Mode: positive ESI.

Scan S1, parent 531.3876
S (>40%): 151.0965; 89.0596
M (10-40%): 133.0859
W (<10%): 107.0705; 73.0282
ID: Ion C27H56NaO8+, likely [M+Na]+ of C27H56O8; structure open. Class: Organooxygen compounds. Another ion of the same compound would help confirm this. (p = 0.92). Elutes at 13.8 min.
Annotated peaks: 107.0705: C4H11O3+ | 151.0965: C6H15O4+

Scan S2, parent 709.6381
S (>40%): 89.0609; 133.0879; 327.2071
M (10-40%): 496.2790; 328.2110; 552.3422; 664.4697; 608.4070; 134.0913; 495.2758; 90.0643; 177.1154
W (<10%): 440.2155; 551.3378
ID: No annotation. Elutes at 11.5 min.

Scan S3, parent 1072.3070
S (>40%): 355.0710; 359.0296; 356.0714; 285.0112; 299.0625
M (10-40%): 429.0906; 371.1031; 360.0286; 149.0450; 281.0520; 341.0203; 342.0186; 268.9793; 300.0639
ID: Unassigned. Elutes at 12.4 min.

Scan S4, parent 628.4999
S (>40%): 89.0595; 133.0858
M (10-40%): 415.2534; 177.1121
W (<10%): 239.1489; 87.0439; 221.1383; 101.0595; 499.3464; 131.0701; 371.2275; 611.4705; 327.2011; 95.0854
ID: Ion C32H70NO10+, likely [M+NH4]+ of C32H66O10; structure open. (p = 0.91). Elutes at 11.3 min.
Annotated peaks: 87.0439: C4H7O2+ | 89.0595: C4H9O2+ | 133.0858: C6H13O3+ | 177.1121: C8H17O4+ | 221.1383: C10H21O5+ | 239.1489: C10H23O6+ | 415.2534: C18H39O10+
Possible structures for C32H66O10 [M+NH4]+ (probability): CCCCCCCCCCCCCCOCCOCCOCCOCCOCCOCCOCCOCCOCCO (50%) | something else (50%)

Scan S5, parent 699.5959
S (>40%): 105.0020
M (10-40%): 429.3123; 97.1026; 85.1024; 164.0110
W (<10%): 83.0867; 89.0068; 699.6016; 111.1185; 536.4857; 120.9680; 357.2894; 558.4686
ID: Unassigned. Elutes at 13.1 min.

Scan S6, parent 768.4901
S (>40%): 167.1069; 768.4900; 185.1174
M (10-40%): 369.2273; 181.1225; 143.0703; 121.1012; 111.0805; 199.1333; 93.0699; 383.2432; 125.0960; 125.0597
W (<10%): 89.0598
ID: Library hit: Monactin; C41H66O12; [M+NH4]+; CCC1CC2CCC(O2)C(C)C(=O)OC(C)CC2CCC(O2)C(C)C(=O)OC(C)CC2CCC(O2)C(C)C(=O)OC(C)CC2CCC(O2)C(C)C(=O)O1. Elutes at 11.7 min.
Annotated peaks: 93.0699: C7H9+ | 111.0805: C7H11O+ | 121.1012: C9H13+ | 125.0597: C7H9O2+ | 125.0960: C8H13O+ | 143.0703: C7H11O3+ | 167.1069: C10H15O2+ | 181.1225: C11H17O2+ | 185.1174: C10H17O3+ | 199.1333: C11H19O3+ | 369.2273: C20H33O6+ | 383.2432: C21H35O6+ | 768.4900: C41H70NO12+ precursor

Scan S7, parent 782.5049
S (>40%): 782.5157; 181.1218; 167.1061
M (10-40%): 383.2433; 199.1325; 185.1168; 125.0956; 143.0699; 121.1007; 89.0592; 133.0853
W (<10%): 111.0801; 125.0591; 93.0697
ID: C42H68O12, [M+NH4]+: Dinactin or an isomer (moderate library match). CCC1CC2CCC(O2)C(C)C(=O)OC(C)CC2CCC(O2)C(C)C(=O)OC(CC)CC2CCC(O2)C(C)C(=O)OC(C)CC2CCC(O2)C(C)C(=O)O1. Elutes at 11.8 min.
Annotated peaks: 93.0697: C7H9+ | 111.0801: C7H11O+ | 121.1007: C9H13+ | 125.0956: C8H13O+ | 143.0699: C7H11O3+ | 167.1061: C10H15O2+ | 181.1218: C11H17O2+ | 185.1168: C10H17O3+ | 199.1325: C11H19O3+ | 383.2433: C21H35O6+

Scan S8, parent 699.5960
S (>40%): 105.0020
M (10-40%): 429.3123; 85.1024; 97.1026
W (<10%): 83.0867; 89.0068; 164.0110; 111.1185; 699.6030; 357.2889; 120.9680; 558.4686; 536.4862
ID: No confident match or formula. Elutes at 13.3 min.

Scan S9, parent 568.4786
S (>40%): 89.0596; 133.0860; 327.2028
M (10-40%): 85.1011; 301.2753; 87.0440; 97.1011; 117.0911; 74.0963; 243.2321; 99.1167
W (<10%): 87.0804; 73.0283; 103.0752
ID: Composition C30H66NO8+; not identified further. (p = 0.99). Elutes at 11.7 min.
Annotated peaks: 73.0283: C3H5O2+ | 85.1011: C6H13+ | 87.0440: C4H7O2+ | 87.0804: C5H11O+ | 97.1011: C7H13+ | 99.1167: C7H15+ | 103.0752: C5H11O2+ | 117.0911: C6H13O2+ | 243.2321: C15H31O2+ | 301.2753: C21H35N+•

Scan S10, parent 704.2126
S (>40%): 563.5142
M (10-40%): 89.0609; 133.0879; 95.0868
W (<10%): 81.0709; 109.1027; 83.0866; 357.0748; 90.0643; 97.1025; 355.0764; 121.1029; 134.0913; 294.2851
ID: No annotation. Elutes at 12.1 min.

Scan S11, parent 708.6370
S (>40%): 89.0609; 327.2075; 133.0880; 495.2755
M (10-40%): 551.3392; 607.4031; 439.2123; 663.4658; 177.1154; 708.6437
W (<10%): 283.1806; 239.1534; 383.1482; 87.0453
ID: Unassigned. Elutes at 11.5 min.

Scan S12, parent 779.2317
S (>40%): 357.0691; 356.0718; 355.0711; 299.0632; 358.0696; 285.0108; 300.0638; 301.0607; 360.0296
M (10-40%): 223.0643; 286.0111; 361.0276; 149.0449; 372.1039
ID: Unknown. Elutes at 12.8 min.

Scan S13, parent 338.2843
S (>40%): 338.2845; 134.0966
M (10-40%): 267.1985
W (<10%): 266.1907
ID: Composition C24H36N+; not identified further. (p = 1.00). Elutes at 11.9 min.
Annotated peaks: 134.0966: C9H12N+ | 267.1985: C19H25N+• | 338.2845: C24H36N+ precursor

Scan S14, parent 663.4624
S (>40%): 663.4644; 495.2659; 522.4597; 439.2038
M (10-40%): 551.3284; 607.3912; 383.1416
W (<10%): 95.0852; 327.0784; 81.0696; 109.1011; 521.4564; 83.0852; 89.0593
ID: Unassigned. Elutes at 13.8 min.

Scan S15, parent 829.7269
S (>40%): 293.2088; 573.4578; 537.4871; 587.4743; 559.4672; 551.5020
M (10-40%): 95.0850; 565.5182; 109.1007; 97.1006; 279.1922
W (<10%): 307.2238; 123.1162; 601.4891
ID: Tentative composition C51H98NaO6+. Elutes at 13.3 min.
Annotated peaks: 95.0850: C7H11+ | 97.1006: C7H13+ | 109.1007: C8H13+ | 123.1162: C9H15+ | 279.1922: C15H28NaO3+ | 293.2088: C16H30NaO3+ | 307.2238: C17H32NaO3+ | 559.4672: C34H64NaO4+

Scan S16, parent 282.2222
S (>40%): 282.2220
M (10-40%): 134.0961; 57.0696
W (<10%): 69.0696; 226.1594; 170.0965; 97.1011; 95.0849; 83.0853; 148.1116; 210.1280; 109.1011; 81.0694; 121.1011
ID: Level 3: C20H27N | [M+H]+ | DBDPA or isomer | CC(C)(C)c1ccc(Nc2ccc(C(C)(C)C)cc2)cc1. Elutes at 11.2 min.
Annotated peaks: 57.0696: C4H9+ | 134.0961: C9H12N+ | 148.1116: C10H14N+ | 170.0965: C12H12N+ | 226.1594: C16H20N+ (loss of C4H8) | 282.2220: C20H28N+ precursor

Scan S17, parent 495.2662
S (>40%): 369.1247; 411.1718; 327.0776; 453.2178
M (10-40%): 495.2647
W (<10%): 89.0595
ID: Ion C30H40O4P+, likely [M+H]+ of C30H39O4P; structure open. (p = 0.99). Elutes at 11.9 min.
Annotated peaks: 327.0776: C18H16O4P+ | 369.1247: C21H22O4P+ | 411.1718: C24H28O4P+ (loss of C6H12) | 453.2178: C27H34O4P+ (loss of C3H6) | 495.2647: C30H40O4P+ precursor
Possible structures for C30H39O4P [M+H]+ (probability): bis[2,6-di(propan-2-yl)phenyl] phenyl phosphate, CC(C)c1cccc(C(C)C)c1OP(=O)(Oc1ccccc1)Oc1c(C(C)C)cccc1C(C)C (25%) | bis[2,4-di(propan-2-yl)phenyl] phenyl phosphate, CC(C)c1ccc(OP(=O)(Oc2ccccc2)Oc2ccc(C(C)C)cc2C(C)C)c(C(C)C)c1 (13%) | CC(C)c1ccc(OP(=O)(Oc2ccccc2)Oc2ccc(C(C)C)c(C(C)C)c2)cc1C(C)C (in silico) (3%) | something else (59%)

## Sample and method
Organism or sample type: Escherichia coli
Acquired on: Orbitrap ID-X
Sample: medium: M20; method: Orbitrap ID-X LC-MS/MS; extract: methanol pellet extraction
Title: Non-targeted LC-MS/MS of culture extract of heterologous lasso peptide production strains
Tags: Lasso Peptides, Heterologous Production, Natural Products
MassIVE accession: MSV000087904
